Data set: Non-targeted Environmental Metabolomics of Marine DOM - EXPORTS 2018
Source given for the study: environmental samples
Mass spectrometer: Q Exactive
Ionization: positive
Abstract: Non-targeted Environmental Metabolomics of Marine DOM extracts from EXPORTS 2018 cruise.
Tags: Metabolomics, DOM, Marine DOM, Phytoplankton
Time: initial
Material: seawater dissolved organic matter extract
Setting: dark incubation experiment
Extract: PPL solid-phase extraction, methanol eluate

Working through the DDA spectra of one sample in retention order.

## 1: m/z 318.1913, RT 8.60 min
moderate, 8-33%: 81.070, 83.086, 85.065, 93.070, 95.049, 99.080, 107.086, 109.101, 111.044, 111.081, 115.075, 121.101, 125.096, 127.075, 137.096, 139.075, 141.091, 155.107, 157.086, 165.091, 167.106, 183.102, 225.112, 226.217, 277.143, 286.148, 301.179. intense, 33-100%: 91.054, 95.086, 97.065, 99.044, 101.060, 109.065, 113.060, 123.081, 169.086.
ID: Composition C15H28NO6+; not identified further. (p = 0.97).
Annotated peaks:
- 81.070 = C6H9+
- 83.086 = C6H11+
- 85.065 = C5H9O+
- 91.054 = C7H7+
- 93.070 = C7H9+
- 95.049 = C6H7O+
- 95.086 = C7H11+
- 97.065 = C6H9O+
- 99.044 = C5H7O2+
- 99.080 = C6H11O+
- 101.060 = C5H9O2+
- 107.086 = C8H11+
- 109.065 = C7H9O+
- 109.101 = C8H13+
- 111.044 = C6H7O2+
- 111.081 = C7H11O+
- 113.060 = C6H9O2+
- 115.075 = C6H11O2+
- 121.101 = C9H13+
- 125.096 = C8H13O+
- 127.075 = C7H11O2+
- 137.096 = C9H13O+
- 139.075 = C8H11O2+
- 141.091 = C8H13O2+
- 155.107 = C9H15O2+
- 157.086 = C8H13O3+
- 165.091 = C10H13O2+
- 167.106 = C10H15O2+
- 169.086 = C9H13O3+
- 183.102 = C10H15O3+
- 225.112 = C12H17O4+

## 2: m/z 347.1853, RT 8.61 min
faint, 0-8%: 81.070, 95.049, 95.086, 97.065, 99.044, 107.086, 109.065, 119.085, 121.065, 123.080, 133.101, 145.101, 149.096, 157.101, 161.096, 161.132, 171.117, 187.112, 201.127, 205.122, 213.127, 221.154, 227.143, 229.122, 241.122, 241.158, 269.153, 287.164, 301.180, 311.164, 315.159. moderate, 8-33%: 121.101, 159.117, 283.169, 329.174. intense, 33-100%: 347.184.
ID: Composition C20H27O5+; not identified further. (p = 0.99).
Annotated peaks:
- 81.070 = C6H9+
- 95.049 = C6H7O+
- 95.086 = C7H11+
- 97.065 = C6H9O+
- 99.044 = C5H7O2+
- 107.086 = C8H11+
- 109.065 = C7H9O+
- 119.085 = C9H11+
- 121.065 = C8H9O+
- 121.101 = C9H13+
- 133.101 = C10H13+
- 145.101 = C11H13+
- 149.096 = C10H13O+
- 157.101 = C12H13+
- 159.117 = C12H15+
- 161.096 = C11H13O+
- 161.132 = C12H17+
- 171.117 = C13H15+
- 187.112 = C13H15O+
- 201.127 = C14H17O+
- 205.122 = C13H17O2+
- 213.127 = C15H17O+
- 221.154 = C14H21O2+
- 227.143 = C16H19O+
- 229.122 = C15H17O2+
- 241.122 = C16H17O2+
- 241.158 = C17H21O+
- 269.153 = C18H21O2+
- 283.169 = C19H23O2+
- 287.164 = C18H23O3+
- 301.180 = C19H25O3+
- 311.164 = C20H23O3+
- 315.159 = C19H23O4+
- 329.174 = C20H25O4+
- 347.184 = C20H27O5+ precursor

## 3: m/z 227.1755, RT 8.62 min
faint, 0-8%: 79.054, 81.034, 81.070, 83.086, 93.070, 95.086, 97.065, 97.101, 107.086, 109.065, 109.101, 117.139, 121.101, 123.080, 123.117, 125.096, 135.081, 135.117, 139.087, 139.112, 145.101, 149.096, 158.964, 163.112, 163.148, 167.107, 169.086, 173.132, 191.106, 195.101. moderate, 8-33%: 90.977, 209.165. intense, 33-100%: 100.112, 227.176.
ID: Composition C12H23N2O2+; not identified further. (p = 1.00).
Annotated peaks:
- 83.086 = C6H11+
- 100.112 = C6H14N+
- 121.101 = C9H13+
- 209.165 = C12H21N2O+
- 227.176 = C12H23N2O2+ precursor

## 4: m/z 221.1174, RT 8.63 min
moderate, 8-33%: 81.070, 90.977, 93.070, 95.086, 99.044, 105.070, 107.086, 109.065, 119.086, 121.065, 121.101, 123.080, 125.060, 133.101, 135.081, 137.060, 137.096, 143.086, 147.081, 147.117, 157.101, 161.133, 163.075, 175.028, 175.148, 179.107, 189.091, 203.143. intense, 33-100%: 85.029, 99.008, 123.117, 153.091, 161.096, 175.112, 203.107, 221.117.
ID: Composition C13H17O3+; not identified further. (p = 0.99).
Annotated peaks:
- 81.070 = C6H9+
- 85.029 = C4H5O2+
- 93.070 = C7H9+
- 95.086 = C7H11+
- 99.008 = C4H3O3+
- 99.044 = C5H7O2+
- 105.070 = C8H9+
- 107.086 = C8H11+
- 109.065 = C7H9O+
- 119.086 = C9H11+
- 121.065 = C8H9O+
- 121.101 = C9H13+
- 123.117 = C9H15+
- 125.060 = C7H9O2+
- 133.101 = C10H13+
- 135.081 = C9H11O+
- 137.060 = C8H9O2+
- 137.096 = C9H13O+
- 143.086 = C11H11+
- 147.081 = C10H11O+
- 147.117 = C11H15+
- 153.091 = C9H13O2+
- 157.101 = C12H13+
- 161.096 = C11H13O+
- 163.075 = C10H11O2+
- 175.112 = C12H15O+
- 179.107 = C11H15O2+
- 189.091 = C12H13O2+
- 203.107 = C13H15O2+
- 221.117 = C13H17O3+ precursor

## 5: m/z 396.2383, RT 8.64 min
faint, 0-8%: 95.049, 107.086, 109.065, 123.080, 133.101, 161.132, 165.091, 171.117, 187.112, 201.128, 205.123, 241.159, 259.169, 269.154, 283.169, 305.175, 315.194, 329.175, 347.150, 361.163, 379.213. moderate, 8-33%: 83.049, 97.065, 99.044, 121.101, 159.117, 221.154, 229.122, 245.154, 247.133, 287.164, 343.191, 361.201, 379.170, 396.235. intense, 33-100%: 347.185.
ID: C21H34NO6+; most likely C21H30O6 as [M+NH4]+. No structure assigned. (p = 0.95).
Annotated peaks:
- 83.049 = C5H7O+
- 95.049 = C6H7O+
- 97.065 = C6H9O+
- 99.044 = C5H7O2+
- 107.086 = C8H11+
- 109.065 = C7H9O+
- 121.101 = C9H13+
- 133.101 = C10H13+
- 159.117 = C12H15+
- 161.132 = C12H17+
- 165.091 = C10H13O2+
- 171.117 = C13H15+
- 187.112 = C13H15O+
- 201.128 = C14H17O+
- 221.154 = C14H21O2+
- 245.154 = C16H21O2+
- 247.133 = C15H19O3+
- 259.169 = C17H23O2+
- 269.154 = C18H21O2+
- 283.169 = C19H23O2+
- 287.164 = C18H23O3+
- 305.175 = C18H25O4+
- 329.175 = C20H25O4+
- 343.191 = C21H27O4+
- 347.185 = C20H27O5+
- 361.201 = C21H29O5+
- 379.213 = C21H31O6+
- 396.235 = C21H34NO6+ precursor

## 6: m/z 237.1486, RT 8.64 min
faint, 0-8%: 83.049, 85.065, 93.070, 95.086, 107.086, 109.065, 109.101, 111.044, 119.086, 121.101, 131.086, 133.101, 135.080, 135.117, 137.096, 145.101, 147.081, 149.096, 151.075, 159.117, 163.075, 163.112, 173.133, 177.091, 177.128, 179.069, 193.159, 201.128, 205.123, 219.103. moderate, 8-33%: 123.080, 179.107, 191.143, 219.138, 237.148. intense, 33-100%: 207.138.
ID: Composition C14H21O3+; not identified further. (p = 1.00).
Annotated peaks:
- 109.065 = C7H9O+
- 121.101 = C9H13+
- 137.096 = C9H13O+
- 151.075 = C9H11O2+
- 159.117 = C12H15+
- 163.075 = C10H11O2+
- 173.133 = C13H17+
- 177.128 = C12H17O+
- 179.107 = C11H15O2+
- 191.143 = C13H19O+
- 207.138 = C13H19O2+
- 219.138 = C14H19O2+
- 237.148 = C14H21O3+ precursor

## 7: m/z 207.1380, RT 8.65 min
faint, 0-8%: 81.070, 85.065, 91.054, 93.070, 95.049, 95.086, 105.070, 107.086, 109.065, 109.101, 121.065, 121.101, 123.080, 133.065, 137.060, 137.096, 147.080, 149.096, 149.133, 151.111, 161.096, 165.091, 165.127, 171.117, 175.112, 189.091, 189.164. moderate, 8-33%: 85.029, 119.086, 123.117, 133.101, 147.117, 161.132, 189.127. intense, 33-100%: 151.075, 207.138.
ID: Composition C13H19O2+; not identified further. (p = 1.00).
Annotated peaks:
- 81.070 = C6H9+
- 85.029 = C4H5O2+
- 85.065 = C5H9O+
- 91.054 = C7H7+
- 93.070 = C7H9+
- 95.049 = C6H7O+
- 95.086 = C7H11+
- 105.070 = C8H9+
- 107.086 = C8H11+
- 109.065 = C7H9O+
- 109.101 = C8H13+
- 119.086 = C9H11+
- 121.065 = C8H9O+
- 121.101 = C9H13+
- 123.117 = C9H15+
- 133.065 = C9H9O+
- 133.101 = C10H13+
- 137.060 = C8H9O2+
- 137.096 = C9H13O+
- 147.080 = C10H11O+
- 147.117 = C11H15+
- 149.096 = C10H13O+
- 149.133 = C11H17+
- 151.075 = C9H11O2+
- 151.111 = C10H15O+
- 161.096 = C11H13O+
- 161.132 = C12H17+
- 165.091 = C10H13O2+
- 165.127 = C11H17O+
- 171.117 = C13H15+
- 175.112 = C12H15O+
- 189.127 = C13H17O+
- 207.138 = C13H19O2+ precursor

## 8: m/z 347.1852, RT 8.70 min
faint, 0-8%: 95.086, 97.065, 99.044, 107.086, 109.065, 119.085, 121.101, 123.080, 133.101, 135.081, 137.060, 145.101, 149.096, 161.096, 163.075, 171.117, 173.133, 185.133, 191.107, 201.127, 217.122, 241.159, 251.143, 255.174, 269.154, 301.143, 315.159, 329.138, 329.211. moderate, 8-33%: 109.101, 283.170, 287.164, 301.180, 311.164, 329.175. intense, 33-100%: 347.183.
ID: Composition C20H27O5+; not identified further. (p = 0.99).
Annotated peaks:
- 95.086 = C7H11+
- 97.065 = C6H9O+
- 99.044 = C5H7O2+
- 107.086 = C8H11+
- 109.065 = C7H9O+
- 109.101 = C8H13+
- 119.085 = C9H11+
- 121.101 = C9H13+
- 133.101 = C10H13+
- 135.081 = C9H11O+
- 137.060 = C8H9O2+
- 145.101 = C11H13+
- 149.096 = C10H13O+
- 161.096 = C11H13O+
- 163.075 = C10H11O2+
- 171.117 = C13H15+
- 173.133 = C13H17+
- 185.133 = C14H17+
- 191.107 = C12H15O2+
- 201.127 = C14H17O+
- 217.122 = C14H17O2+
- 241.159 = C17H21O+
- 251.143 = C18H19O+
- 255.174 = C18H23O+
- 269.154 = C18H21O2+
- 283.170 = C19H23O2+
- 287.164 = C18H23O3+
- 301.143 = C18H21O4+
- 301.180 = C19H25O3+
- 311.164 = C20H23O3+
- 315.159 = C19H23O4+
- 329.175 = C20H25O4+
- 347.183 = C20H27O5+ precursor
